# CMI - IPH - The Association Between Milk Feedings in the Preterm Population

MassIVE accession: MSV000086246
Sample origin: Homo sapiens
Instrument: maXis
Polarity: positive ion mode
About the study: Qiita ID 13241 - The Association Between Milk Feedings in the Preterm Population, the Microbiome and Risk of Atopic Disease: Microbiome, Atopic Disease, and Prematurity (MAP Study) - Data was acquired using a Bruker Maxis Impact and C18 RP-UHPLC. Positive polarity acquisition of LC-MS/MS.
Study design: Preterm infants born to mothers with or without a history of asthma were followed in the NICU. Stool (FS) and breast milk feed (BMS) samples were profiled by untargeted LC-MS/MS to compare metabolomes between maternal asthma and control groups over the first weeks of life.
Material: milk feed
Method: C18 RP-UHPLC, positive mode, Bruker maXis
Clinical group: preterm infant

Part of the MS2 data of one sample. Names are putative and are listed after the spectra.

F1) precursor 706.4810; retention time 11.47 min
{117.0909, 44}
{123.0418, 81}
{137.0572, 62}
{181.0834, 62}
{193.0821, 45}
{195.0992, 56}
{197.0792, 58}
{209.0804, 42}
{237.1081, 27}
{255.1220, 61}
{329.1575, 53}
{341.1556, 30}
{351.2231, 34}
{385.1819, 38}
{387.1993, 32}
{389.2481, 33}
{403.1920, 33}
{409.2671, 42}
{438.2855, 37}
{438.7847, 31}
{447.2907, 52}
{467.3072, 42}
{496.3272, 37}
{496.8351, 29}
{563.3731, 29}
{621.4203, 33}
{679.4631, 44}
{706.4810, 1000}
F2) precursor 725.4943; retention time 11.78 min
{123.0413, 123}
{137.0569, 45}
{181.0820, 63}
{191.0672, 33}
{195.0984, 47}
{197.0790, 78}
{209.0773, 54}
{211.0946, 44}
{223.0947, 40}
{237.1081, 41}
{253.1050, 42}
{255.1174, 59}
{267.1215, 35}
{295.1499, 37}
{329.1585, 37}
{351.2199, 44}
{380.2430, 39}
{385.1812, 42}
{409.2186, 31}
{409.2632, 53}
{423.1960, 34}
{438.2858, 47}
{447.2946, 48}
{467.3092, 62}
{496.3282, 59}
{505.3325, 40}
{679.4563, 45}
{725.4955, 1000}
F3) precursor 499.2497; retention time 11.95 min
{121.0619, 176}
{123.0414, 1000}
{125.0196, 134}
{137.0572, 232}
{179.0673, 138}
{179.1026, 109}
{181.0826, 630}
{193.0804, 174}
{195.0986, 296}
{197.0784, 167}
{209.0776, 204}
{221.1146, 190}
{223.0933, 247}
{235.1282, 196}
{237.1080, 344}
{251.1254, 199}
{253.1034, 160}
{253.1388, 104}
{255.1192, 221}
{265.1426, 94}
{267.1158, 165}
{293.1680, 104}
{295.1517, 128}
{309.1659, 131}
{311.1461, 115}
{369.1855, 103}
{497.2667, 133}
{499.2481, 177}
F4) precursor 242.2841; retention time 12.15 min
{74.0977, 20}
{86.0959, 14}
{100.1128, 265} C6H14N+ loss of C10H22
{128.1428, 24}
{130.1584, 116} C8H20N+ loss of C8H16
{142.1587, 1000} C9H20N+ loss of C7H16
{143.1617, 63}
{182.0934, 12}
{184.2061, 135} C12H26N+ loss of C4H10
{185.0652, 12}
{185.2074, 21}
{186.2207, 317}
{187.2243, 14}
{240.1432, 15}
{242.2837, 784} C16H36N+ precursor

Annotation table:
F1 (706.4810): Unassigned.
F2 (725.4943): No confident match or formula.
F3 (499.2497): Unassigned.
F4 (242.2841): Best structure, with high confidence: Tetrabutylammonium, CCCC[N+](CCCC)(CCCC)CCCC (C16H36N, [M]+). Likely class: Organonitrogen compounds. (p = 0.97).
Chance of each structure for C16H36N [M]+: 0.97 Tetrabutylammonium, CCCC[N+](CCCC)(CCCC)CCCC | 0.03 other
